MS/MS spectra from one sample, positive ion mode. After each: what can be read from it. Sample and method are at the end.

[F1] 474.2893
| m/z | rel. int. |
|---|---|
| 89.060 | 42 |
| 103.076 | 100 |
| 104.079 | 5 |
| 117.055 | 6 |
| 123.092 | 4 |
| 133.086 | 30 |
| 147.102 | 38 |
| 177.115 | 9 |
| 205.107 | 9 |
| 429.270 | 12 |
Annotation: Likely formula C20H40O11 ([M+NH4]+, ion C20H44NO11+). Likely class: Carboxylic acids and derivatives. It comes off at 2.9 min.
Peak formulas, by exact mass: 429.270 = C19H41O10+ (loss of CH3NO); 205.107 = C9H17O5+; 147.102 = C7H15O3+; 133.086 = C6H13O3+; 117.055 = C5H9O3+; 103.076 = C5H11O2+; 89.060 = C4H9O2+
Chance of each structure for C20H40O11 [M+NH4]+: COCCOCCOCCOCCOCCOCCOCCOCCOCCOC=O 0.38; COCCOCCOCCOCCOCCOCCOCCOCCOCCC(=O)O 0.30; something else 0.32

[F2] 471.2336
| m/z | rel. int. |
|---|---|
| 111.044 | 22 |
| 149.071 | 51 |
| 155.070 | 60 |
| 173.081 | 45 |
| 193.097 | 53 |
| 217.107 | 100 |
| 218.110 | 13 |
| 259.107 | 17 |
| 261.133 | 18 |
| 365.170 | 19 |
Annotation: Likely formula C22H34N2O9 ([M+H]+, ion C22H35N2O9+). It comes off at 3.0 min.
Peak formulas, by exact mass: 365.170 = C18H25N2O6+; 261.133 = C12H21O6+; 259.107 = C14H15N2O3+; 193.097 = C10H13N2O2+; 149.071 = C8H9N2O+; 111.044 = C6H7O2+

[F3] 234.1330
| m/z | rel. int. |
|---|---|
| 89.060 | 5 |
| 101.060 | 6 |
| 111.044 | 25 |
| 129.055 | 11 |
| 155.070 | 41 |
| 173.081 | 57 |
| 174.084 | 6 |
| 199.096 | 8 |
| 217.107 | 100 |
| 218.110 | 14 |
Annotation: Composition C10H20NO5+; not identified further. It comes off at 2.6 min.
Peak formulas, by exact mass: 199.096 = C10H15O4+ (loss of H2O + NH3); 129.055 = C6H9O3+; 111.044 = C6H7O2+; 101.060 = C5H9O2+; 89.060 = C4H9O2+

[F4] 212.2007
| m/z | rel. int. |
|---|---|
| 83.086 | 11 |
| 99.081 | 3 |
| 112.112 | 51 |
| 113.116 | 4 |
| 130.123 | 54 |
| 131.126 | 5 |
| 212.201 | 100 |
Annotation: Likely formula C13H25NO ([M+H]+, ion C13H26NO+). It comes off at 2.9 min.
Peak formulas, by exact mass: 212.201 = precursor; 130.123 = C7H16NO+ (loss of C6H10); 112.112 = C7H14N+; 99.081 = C6H11O+; 83.086 = C6H11+
Chance of each structure for C13H25NO [M+H]+: N-cyclohexyl-N-methylcyclohexanamine oxide, C[N+]([O-])(C1CCCCC1)C1CCCCC1 (in silico) 0.09; 2-[cyclohexyl(methyl)amino]cyclohexan-1-ol, CN(C1CCCCC1)C1CCCCC1O 0.07; something else 0.84

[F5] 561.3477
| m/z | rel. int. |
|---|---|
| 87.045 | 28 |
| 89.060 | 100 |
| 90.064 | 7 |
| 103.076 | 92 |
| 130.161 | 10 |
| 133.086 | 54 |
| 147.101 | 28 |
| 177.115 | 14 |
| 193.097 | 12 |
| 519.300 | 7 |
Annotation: Likely formula C25H52O13 ([M+H]+, ion C25H53O13+). Likely class: Organooxygen compounds. It comes off at 2.9 min.
Peak formulas, by exact mass: 519.300 = C22H47O13+ (loss of C3H6); 177.115 = C8H17O4+; 147.101 = C7H15O3+; 133.086 = C6H13O3+; 103.076 = C5H11O2+; 89.060 = C4H9O2+; 87.045 = C4H7O2+
Chance of each structure for C25H52O13 [M+H]+: COCCOCCOCCOCCOCCOCCOCCOCCOCCOCCOCCOCCO 0.30; something else 0.70

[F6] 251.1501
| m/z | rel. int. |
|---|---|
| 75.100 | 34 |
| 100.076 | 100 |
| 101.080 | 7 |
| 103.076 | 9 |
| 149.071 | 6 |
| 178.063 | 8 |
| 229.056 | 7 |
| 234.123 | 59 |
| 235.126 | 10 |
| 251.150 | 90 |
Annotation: Likely formula C12H18N4O2 ([M+H]+, ion C12H19N4O2+). Likely class: Benzene and substituted derivatives. It comes off at 2.5 min.
Peak formulas, by exact mass: 251.150 = precursor; 234.123 = C12H16N3O2+ (loss of NH3); 178.063 = C8H8N3O2+ (loss of C4H11N); 149.071 = C8H9N2O+; 103.076 = C5H11O2+; 100.076 = C5H10NO+

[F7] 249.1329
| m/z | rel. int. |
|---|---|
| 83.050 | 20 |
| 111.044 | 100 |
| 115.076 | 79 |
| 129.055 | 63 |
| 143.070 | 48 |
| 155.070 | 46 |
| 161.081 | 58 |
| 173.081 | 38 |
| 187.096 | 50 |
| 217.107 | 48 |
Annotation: Likely formula C11H20O6 ([M+H]+, ion C11H21O6+). It comes off at 2.6 min.
Peak formulas, by exact mass: 187.096 = C9H15O4+ (loss of C2H6O2); 161.081 = C7H13O4+ (loss of C4H8O2); 143.070 = C7H11O3+; 129.055 = C6H9O3+; 115.076 = C6H11O2+; 111.044 = C6H7O2+; 83.050 = C5H7O+
Chance of each structure for C11H20O6 [M+H]+: 6-O-[2-(2-hydroxyethoxy)ethyl] 1-O-methyl hexanedioate, COC(=O)CCCCC(=O)OCCOCCO (in silico) 0.13; O=C(O)CCCCCC(=O)OCCOCCO (in silico) 0.04; something else 0.83

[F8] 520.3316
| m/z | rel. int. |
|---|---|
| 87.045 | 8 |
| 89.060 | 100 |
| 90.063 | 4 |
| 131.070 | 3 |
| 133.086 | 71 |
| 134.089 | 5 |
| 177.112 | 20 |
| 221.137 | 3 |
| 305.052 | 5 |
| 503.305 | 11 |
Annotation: [M+NH4]+ of undecaethylene glycol (C22H46O12); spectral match. C(COCCOCCOCCOCCO)OCCOCCOCCOCCOCCOCCO. Belongs to Organooxygen compounds. It comes off at 2.5 min.
Peak formulas, by exact mass: 503.305 = C22H47O12+ (loss of NH3); 221.137 = C10H21O5+; 177.112 = C8H17O4+; 133.086 = C6H13O3+; 131.070 = C6H11O3+; 89.060 = C4H9O2+; 87.045 = C4H7O2+

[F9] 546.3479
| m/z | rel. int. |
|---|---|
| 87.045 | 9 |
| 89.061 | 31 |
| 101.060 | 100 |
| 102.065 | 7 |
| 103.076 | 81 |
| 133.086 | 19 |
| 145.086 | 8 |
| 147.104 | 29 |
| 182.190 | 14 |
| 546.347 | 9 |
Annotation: Likely formula C24H48O12 ([M+NH4]+, ion C24H52NO12+). It comes off at 3.0 min.
Peak formulas, by exact mass: 546.347 = precursor; 182.190 = C12H24N+; 147.104 = C7H15O3+; 145.086 = C7H13O3+; 133.086 = C6H13O3+; 103.076 = C5H11O2+; 101.060 = C5H9O2+; 89.061 = C4H9O2+; 87.045 = C4H7O2+

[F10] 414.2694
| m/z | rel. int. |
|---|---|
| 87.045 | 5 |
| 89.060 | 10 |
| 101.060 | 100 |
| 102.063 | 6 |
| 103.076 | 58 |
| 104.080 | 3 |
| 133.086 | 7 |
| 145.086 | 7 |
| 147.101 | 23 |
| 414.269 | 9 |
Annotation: Likely formula C18H36O9 ([M+NH4]+, ion C18H40NO9+). It comes off at 2.6 min.
Peak formulas, by exact mass: 414.269 = precursor; 147.101 = C7H15O3+; 145.086 = C7H13O3+; 133.086 = C6H13O3+; 103.076 = C5H11O2+; 101.060 = C5H9O2+; 89.060 = C4H9O2+; 87.045 = C4H7O2+
Chance of each structure for C18H36O9 [M+NH4]+: CCOC(=O)CCOCCOCCOCCOCCOCCOCCOC 0.38; COCCOCCOCCOCCOCCOCCOCCOCCC=O 0.15; COCCOCCOCCOCCOCCOCCOCCCC(=O)OC (in silico) 0.04; something else 0.43

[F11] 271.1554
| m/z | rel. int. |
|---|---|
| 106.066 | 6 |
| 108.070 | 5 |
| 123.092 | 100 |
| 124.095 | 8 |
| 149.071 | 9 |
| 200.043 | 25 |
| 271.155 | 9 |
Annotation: Likely formula C15H18N4O ([M+H]+, ion C15H19N4O+). Likely class: Benzene and substituted derivatives. It comes off at 2.5 min.
Peak formulas, by exact mass: 271.155 = precursor; 149.071 = C8H9N2O+; 123.092 = C7H11N2+; 106.066 = C7H8N+
Chance of each structure for C15H18N4O [M+H]+: 1,3-bis(5-amino-2-methylphenyl)urea, Cc1ccc(N)cc1NC(=O)Nc1cc(N)ccc1C 0.18; 1,3-bis(3-amino-4-methylphenyl)urea, Cc1ccc(NC(=O)Nc2ccc(C)c(N)c2)cc1N 0.18; 1,3-bis(3-amino-2-methylphenyl)urea, Cc1c(N)cccc1NC(=O)Nc1cccc(N)c1C 0.06; 1-(3-amino-4-methylphenyl)-3-(5-amino-2-methylphenyl)urea, Cc1ccc(NC(=O)Nc2cc(N)ccc2C)cc1N 0.04; something else 0.54

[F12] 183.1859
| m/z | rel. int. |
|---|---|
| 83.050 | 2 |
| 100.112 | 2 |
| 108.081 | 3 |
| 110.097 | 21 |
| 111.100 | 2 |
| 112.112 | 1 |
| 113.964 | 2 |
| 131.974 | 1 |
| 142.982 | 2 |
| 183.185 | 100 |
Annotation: Likely formula C11H22N2 ([M+H]+, ion C11H23N2+). It comes off at 2.4 min.
Peak formulas, by exact mass: 183.185 = precursor; 112.112 = C7H14N+ (loss of C4H9N); 110.097 = C7H12N+ (loss of C4H11N); 100.112 = C6H14N+ (loss of C5H9N)

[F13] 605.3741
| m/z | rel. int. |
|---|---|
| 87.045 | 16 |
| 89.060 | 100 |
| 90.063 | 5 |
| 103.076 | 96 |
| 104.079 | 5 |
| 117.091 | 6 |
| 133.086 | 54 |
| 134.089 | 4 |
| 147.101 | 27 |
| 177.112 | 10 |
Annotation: Composition C27H57O14+; not identified further. Likely class: Organooxygen compounds. It comes off at 2.9 min.
Peak formulas, by exact mass: 177.112 = C8H17O4+; 147.101 = C7H15O3+; 133.086 = C6H13O3+; 117.091 = C6H13O2+; 103.076 = C5H11O2+; 89.060 = C4H9O2+; 87.045 = C4H7O2+

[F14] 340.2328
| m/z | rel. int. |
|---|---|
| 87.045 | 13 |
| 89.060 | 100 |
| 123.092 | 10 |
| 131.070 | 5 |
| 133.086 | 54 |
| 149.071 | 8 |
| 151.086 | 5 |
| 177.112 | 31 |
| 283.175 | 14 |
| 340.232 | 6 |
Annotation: Likely formula C15H30O7 ([M+NH4]+, ion C15H34NO7+). Likely class: Organooxygen compounds. It comes off at 2.9 min.
Peak formulas, by exact mass: 340.232 = precursor; 283.175 = C12H27O7+ (loss of C3H7N); 177.112 = C8H17O4+; 133.086 = C6H13O3+; 131.070 = C6H11O3+; 89.060 = C4H9O2+; 87.045 = C4H7O2+
Chance of each structure for C15H30O7 [M+NH4]+: C=C(C)OCCOCCOCCOCCOCCOCCO 0.17; CC=COCCOCCOCCOCCOCCOCCO 0.09; CC1(C)OCCOCCOCCOCCOCCOCCO1 (in silico) 0.05; something else 0.69

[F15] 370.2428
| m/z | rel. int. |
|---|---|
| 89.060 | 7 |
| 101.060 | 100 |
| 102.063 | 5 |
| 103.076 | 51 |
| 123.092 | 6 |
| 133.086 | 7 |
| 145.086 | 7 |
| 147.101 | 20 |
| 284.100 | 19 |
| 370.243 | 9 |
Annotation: Likely formula C16H32O8 ([M+NH4]+, ion C16H36NO8+). It comes off at 2.5 min.
Peak formulas, by exact mass: 370.243 = precursor; 147.101 = C7H15O3+; 145.086 = C7H13O3+; 133.086 = C6H13O3+; 103.076 = C5H11O2+; 101.060 = C5H9O2+; 89.060 = C4H9O2+
Chance of each structure for C16H32O8 [M+NH4]+: CCC(=O)OCCOCCOCCOCCOCCOCCOC 0.19; COCCOCCOCCOCCOCCOCCOCC1CO1 0.13; COCCOCCOCCOCCOCCOCCOCCC=O 0.09; COCCOCCOCCOCCOCCOCCOCC(C)=O (in silico) 0.04; something else 0.55

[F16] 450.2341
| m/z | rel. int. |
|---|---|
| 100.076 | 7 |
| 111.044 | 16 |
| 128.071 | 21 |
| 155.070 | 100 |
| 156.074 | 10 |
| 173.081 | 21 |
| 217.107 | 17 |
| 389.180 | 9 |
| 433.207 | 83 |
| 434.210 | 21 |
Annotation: Composition C20H36NO10+; not identified further. Likely class: Carboxylic acids and derivatives. It comes off at 3.0 min.
Peak formulas, by exact mass: 433.207 = C20H33O10+ (loss of NH3); 389.180 = C18H29O9+ (loss of C2H7NO); 111.044 = C6H7O2+

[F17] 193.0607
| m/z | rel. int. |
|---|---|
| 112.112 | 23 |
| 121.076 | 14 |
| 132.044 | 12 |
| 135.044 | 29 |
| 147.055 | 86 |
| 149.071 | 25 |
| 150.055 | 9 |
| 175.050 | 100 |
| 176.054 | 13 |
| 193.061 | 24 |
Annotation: Likely formula C9H8N2O3 ([M+H]+, ion C9H9N2O3+). It comes off at 2.8 min.
Peak formulas, by exact mass: 193.061 = precursor; 175.050 = C9H7N2O2+ (loss of H2O); 150.055 = C8H8NO2+ (loss of HNCO); 149.071 = C8H9N2O+ (loss of CO2); 147.055 = C8H7N2O+ (loss of CH2O2); 135.044 = C8H7O2+ (loss of CH2N2O); 132.044 = C8H6NO+ (loss of CH3NO2); 121.076 = C7H9N2+ (loss of C2O3)

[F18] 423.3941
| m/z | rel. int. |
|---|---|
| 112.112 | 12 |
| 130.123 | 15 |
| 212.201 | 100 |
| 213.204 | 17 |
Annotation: Composition C26H51N2O2+; not identified further. It comes off at 2.8 min.
Peak formulas, by exact mass: 212.201 = C13H26NO+; 130.123 = C7H16NO+; 112.112 = C7H14N+

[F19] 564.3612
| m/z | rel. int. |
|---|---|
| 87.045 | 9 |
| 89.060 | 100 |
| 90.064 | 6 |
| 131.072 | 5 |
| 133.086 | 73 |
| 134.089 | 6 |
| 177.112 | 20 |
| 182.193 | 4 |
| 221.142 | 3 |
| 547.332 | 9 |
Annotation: dodecaethylene glycol, C24H50O13, [M+NH4]+, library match (level 2). SMILES C(COCCO)OCCOCCOCCOCCOCCOCCOCCOCCOCCOCCO. Compound class: Organic oxygen compounds > Organooxygen compounds. It comes off at 2.6 min.
Peak formulas, by exact mass: 547.332 = C24H51O13+ (loss of NH3); 177.112 = C8H17O4+; 133.086 = C6H13O3+; 131.072 = C6H11O3+; 89.060 = C4H9O2+; 87.045 = C4H7O2+

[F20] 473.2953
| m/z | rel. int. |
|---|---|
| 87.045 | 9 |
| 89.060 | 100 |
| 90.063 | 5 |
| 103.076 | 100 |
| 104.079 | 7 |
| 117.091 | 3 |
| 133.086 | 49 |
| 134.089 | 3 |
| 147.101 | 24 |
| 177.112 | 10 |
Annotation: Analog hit: undecaethylene glycol | OCCOCCOCCOCCOCCOCCOCCOCCOCCOCCOCCO | [M+H]+ | delta -30.0106 | -CH2O. Formula C21H44O11, [M+H]+. The formula is firmer than the structure. It comes off at 2.6 min.
Peak formulas, by exact mass: 177.112 = C8H17O4+; 147.101 = C7H15O3+; 133.086 = C6H13O3+; 117.091 = C6H13O2+; 103.076 = C5H11O2+; 89.060 = C4H9O2+; 87.045 = C4H7O2+

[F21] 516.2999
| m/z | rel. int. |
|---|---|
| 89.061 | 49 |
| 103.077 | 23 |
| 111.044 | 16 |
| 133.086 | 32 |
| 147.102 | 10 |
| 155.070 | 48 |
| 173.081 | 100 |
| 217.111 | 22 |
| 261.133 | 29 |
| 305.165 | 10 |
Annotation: Composition C22H46NO12+; not identified further. It comes off at 3.0 min.
Peak formulas, by exact mass: 261.133 = C12H21O6+; 147.102 = C7H15O3+; 133.086 = C6H13O3+; 111.044 = C6H7O2+; 103.077 = C5H11O2+; 89.061 = C4H9O2+

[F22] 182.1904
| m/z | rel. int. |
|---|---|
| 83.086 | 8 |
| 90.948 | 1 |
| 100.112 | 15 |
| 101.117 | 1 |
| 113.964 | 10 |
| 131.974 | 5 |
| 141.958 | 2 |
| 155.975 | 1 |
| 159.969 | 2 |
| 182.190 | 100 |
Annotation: Composition C12H24N+; not identified further. Likely class: Organonitrogen compounds. It comes off at 2.7 min.
Peak formulas, by exact mass: 182.190 = precursor; 100.112 = C6H14N+ (loss of C6H10); 83.086 = C6H11+ (loss of C6H13N)

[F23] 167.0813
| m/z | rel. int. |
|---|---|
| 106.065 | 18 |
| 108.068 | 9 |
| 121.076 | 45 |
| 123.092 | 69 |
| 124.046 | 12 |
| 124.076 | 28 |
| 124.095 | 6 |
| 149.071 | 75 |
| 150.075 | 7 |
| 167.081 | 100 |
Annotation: Composition C8H11N2O2+; not identified further. It comes off at 2.4 min.
Peak formulas, by exact mass: 167.081 = precursor; 149.071 = C8H9N2O+ (loss of H2O); 124.076 = C7H10NO+ (loss of HNCO); 123.092 = C7H11N2+ (loss of CO2); 121.076 = C7H9N2+ (loss of CH2O2); 106.065 = C7H8N+ (loss of CH3NO2)

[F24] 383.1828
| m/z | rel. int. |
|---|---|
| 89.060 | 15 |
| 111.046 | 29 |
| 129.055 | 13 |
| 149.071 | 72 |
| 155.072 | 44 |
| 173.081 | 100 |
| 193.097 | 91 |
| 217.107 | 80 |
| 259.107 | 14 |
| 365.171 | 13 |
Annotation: Likely formula C18H26N2O7 ([M+H]+, ion C18H27N2O7+). Likely class: Benzene and substituted derivatives. It comes off at 2.7 min.
Peak formulas, by exact mass: 365.171 = C18H25N2O6+ (loss of H2O); 193.097 = C10H13N2O2+; 149.071 = C8H9N2O+; 129.055 = C6H9O3+; 111.046 = C6H7O2+; 89.060 = C4H9O2+

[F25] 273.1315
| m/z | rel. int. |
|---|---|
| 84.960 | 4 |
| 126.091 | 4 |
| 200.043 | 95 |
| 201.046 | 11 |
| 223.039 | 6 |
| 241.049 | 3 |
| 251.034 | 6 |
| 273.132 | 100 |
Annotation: Likely formula C12H18N4O2 ([M+Na]+, ion C12H18N4NaO2+). Likely class: Benzene and substituted derivatives. This ion alone may not settle the call. It comes off at 2.5 min.
Peak formulas, by exact mass: 273.132 = precursor; 200.043 = C8H7N3NaO2+ (loss of C4H11N); 126.091 = C7H12NO+

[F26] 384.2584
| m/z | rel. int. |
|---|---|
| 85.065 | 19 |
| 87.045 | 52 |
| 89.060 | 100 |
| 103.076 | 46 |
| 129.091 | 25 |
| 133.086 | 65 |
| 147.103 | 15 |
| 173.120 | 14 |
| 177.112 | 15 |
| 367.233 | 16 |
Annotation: Likely formula C17H34O8 ([M+NH4]+, ion C17H38NO8+). It comes off at 2.8 min.
Peak formulas, by exact mass: 367.233 = C17H35O8+ (loss of NH3); 177.112 = C8H17O4+; 147.103 = C7H15O3+; 133.086 = C6H13O3+; 129.091 = C7H13O2+; 103.076 = C5H11O2+; 89.060 = C4H9O2+; 87.045 = C4H7O2+; 85.065 = C5H9O+
Chance of each structure for C17H34O8 [M+NH4]+: C=CCOCCOCCOCCOCCOCCOCCOCCO 0.25; 1,4,7,10,13,16,19,22-octaoxacyclopentacosane, C1COCCOCCOCCOCCOCCOCCOCCOC1 0.05; something else 0.70

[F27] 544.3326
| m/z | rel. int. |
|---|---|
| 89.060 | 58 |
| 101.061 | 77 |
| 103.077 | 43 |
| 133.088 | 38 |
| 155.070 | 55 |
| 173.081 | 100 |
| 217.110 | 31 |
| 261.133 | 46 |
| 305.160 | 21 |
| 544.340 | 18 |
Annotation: Composition C24H50NO12+; not identified further. It comes off at 2.9 min.
Peak formulas, by exact mass: 544.340 = precursor; 261.133 = C12H21O6+; 133.088 = C6H13O3+; 103.077 = C5H11O2+; 101.061 = C5H9O2+; 89.060 = C4H9O2+

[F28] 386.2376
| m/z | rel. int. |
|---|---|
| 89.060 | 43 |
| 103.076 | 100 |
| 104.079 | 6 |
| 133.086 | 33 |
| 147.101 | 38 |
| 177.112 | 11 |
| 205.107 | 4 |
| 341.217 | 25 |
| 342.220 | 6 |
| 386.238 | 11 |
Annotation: Likely formula C16H32O9 ([M+NH4]+, ion C16H36NO9+). Likely class: Carboxylic acids and derivatives. It comes off at 2.7 min.
Peak formulas, by exact mass: 386.238 = precursor; 341.217 = C15H33O8+ (loss of CH3NO); 177.112 = C8H17O4+; 147.101 = C7H15O3+; 133.086 = C6H13O3+; 103.076 = C5H11O2+; 89.060 = C4H9O2+
Chance of each structure for C16H32O9 [M+NH4]+: COCCOCCOCCOCCOCCOCCOCCOC=O 0.49; COCCOCCOCCOCCOCCOCCOCCC(=O)O 0.17; something else 0.34

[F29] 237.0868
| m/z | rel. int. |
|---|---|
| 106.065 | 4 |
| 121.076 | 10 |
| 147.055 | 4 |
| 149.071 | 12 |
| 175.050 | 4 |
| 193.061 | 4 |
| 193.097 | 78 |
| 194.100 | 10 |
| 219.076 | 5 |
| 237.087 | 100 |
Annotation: Composition C11H13N2O4+; not identified further. It comes off at 2.8 min.
Peak formulas, by exact mass: 237.087 = precursor; 219.076 = C11H11N2O3+ (loss of H2O); 193.097 = C10H13N2O2+ (loss of CO2); 193.061 = C9H9N2O3+ (loss of C2H4O); 175.050 = C9H7N2O2+ (loss of C2H6O2); 149.071 = C8H9N2O+ (loss of C3H4O3); 147.055 = C8H7N2O+ (loss of C3H6O3); 121.076 = C7H9N2+; 106.065 = C7H8N+

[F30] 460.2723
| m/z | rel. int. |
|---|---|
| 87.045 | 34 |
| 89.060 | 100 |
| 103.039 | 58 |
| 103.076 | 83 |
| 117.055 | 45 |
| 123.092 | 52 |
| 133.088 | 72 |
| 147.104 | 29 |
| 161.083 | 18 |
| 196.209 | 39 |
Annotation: Likely formula C19H38O11 ([M+NH4]+, ion C19H42NO11+). Likely class: Carboxylic acids and derivatives. It comes off at 2.6 min.
Peak formulas, by exact mass: 161.083 = C7H13O4+; 147.104 = C7H15O3+; 133.088 = C6H13O3+; 117.055 = C5H9O3+; 103.076 = C5H11O2+; 103.039 = C4H7O3+; 89.060 = C4H9O2+; 87.045 = C4H7O2+
Chance of each structure for C19H38O11 [M+NH4]+: O=C(O)CCOCCOCCOCCOCCOCCOCCOCCOCCO 0.11; COC(=O)COCCOCCOCCOCCOCCOCCOCCOCCO 0.09; something else 0.80

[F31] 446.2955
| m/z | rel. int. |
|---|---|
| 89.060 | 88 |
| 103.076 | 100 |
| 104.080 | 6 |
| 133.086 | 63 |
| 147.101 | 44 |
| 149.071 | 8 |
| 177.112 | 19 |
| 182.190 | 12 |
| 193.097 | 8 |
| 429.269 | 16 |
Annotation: Likely formula C19H40O10 ([M+NH4]+, ion C19H44NO10+). Likely class: Organooxygen compounds. It comes off at 2.6 min.
Peak formulas, by exact mass: 429.269 = C19H41O10+ (loss of NH3); 182.190 = C12H24N+; 177.112 = C8H17O4+; 147.101 = C7H15O3+; 133.086 = C6H13O3+; 103.076 = C5H11O2+; 89.060 = C4H9O2+
Chance of each structure for C19H40O10 [M+NH4]+: nonaethylene glycol monomethyl ether, COCCOCCOCCOCCOCCOCCOCCOCCOCCO 0.50; something else 0.50

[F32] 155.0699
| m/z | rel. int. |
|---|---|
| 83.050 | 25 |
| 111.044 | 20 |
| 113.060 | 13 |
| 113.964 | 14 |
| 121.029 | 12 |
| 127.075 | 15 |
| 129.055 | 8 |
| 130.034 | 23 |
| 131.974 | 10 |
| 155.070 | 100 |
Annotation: Composition C8H11O3+; not identified further. May be an in-source fragment. It comes off at 2.5 min.
Peak formulas, by exact mass: 129.055 = C6H9O3+ (loss of C2H2); 127.075 = C7H11O2+ (loss of CO); 121.029 = C7H5O2+ (loss of CH6O); 113.060 = C6H9O2+ (loss of C2H2O); 111.044 = C6H7O2+ (loss of C2H4O); 83.050 = C5H7O+ (loss of C3H4O2)

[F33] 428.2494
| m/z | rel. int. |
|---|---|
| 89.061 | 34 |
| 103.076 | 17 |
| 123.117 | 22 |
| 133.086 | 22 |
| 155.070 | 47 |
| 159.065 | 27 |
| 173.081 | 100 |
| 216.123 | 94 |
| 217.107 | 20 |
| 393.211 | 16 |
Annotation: Composition C18H38NO10+; not identified further. It comes off at 2.7 min.
Peak formulas, by exact mass: 393.211 = C18H33O9+ (loss of H2O + NH3); 216.123 = C10H18NO4+; 159.065 = C7H11O4+; 133.086 = C6H13O3+; 123.117 = C9H15+; 103.076 = C5H11O2+; 89.061 = C4H9O2+

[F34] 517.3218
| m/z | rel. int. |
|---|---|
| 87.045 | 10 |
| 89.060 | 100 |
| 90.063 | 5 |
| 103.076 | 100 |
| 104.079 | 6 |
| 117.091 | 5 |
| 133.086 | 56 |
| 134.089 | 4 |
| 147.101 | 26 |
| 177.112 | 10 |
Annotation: Composition C23H49O12+; not identified further. Likely class: Organooxygen compounds. It comes off at 2.7 min.
Peak formulas, by exact mass: 177.112 = C8H17O4+; 147.101 = C7H15O3+; 133.086 = C6H13O3+; 117.091 = C6H13O2+; 103.076 = C5H11O2+; 89.060 = C4H9O2+; 87.045 = C4H7O2+

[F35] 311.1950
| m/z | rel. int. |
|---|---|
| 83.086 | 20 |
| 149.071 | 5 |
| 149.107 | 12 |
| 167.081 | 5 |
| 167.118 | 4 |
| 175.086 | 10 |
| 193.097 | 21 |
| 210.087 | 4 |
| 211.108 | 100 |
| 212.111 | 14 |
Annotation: Likely formula C16H26N2O4 ([M+H]+, ion C16H27N2O4+). Likely class: Benzene and substituted derivatives. It comes off at 2.6 min.
Peak formulas, by exact mass: 211.108 = C10H15N2O3+; 193.097 = C10H13N2O2+; 167.081 = C8H11N2O2+; 149.107 = C9H13N2+; 149.071 = C8H9N2O+; 83.086 = C6H11+

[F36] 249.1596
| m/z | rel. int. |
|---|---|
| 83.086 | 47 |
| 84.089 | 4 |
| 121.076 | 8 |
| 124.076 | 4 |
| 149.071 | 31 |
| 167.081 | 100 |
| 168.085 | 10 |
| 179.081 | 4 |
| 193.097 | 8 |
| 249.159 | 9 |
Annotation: Likely formula C14H20N2O2 ([M+H]+, ion C14H21N2O2+). Likely class: Benzene and substituted derivatives. It comes off at 2.4 min.
Peak formulas, by exact mass: 249.159 = precursor; 193.097 = C10H13N2O2+ (loss of C4H8); 179.081 = C9H11N2O2+ (loss of C5H10); 167.081 = C8H11N2O2+ (loss of C6H10); 149.071 = C8H9N2O+; 121.076 = C7H9N2+; 83.086 = C6H11+

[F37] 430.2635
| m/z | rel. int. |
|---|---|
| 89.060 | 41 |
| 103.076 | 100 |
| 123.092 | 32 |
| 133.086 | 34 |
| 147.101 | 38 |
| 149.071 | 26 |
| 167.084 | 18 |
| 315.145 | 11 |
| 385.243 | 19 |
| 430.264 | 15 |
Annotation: Likely formula C18H36O10 ([M+NH4]+, ion C18H40NO10+). It comes off at 2.8 min.
Peak formulas, by exact mass: 430.264 = precursor; 385.243 = C17H37O9+ (loss of CH3NO); 147.101 = C7H15O3+; 133.086 = C6H13O3+; 103.076 = C5H11O2+; 89.060 = C4H9O2+
Chance of each structure for C18H36O10 [M+NH4]+: COCCOCCOCCOCCOCCOCCOCCOCCOC=O 0.08; COCCOCCOCCOCCOCCOCCOCCOCCC(=O)O 0.06; something else 0.86

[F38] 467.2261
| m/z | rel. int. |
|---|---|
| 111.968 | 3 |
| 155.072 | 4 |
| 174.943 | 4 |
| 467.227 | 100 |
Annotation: Likely formula C19H40O10 ([M+K]+, ion C19H40KO10+). Likely class: Organooxygen compounds. This ion alone may not settle the call. It comes off at 2.6 min.

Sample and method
Organism or sample type: Homo sapiens
Instrument: Q Exactive
Study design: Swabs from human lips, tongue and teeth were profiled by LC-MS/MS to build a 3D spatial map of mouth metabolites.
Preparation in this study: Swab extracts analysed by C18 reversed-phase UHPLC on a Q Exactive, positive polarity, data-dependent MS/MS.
Material: mouth swab
Method: C18 RP-UHPLC, Q Exactive, positive mode
Study: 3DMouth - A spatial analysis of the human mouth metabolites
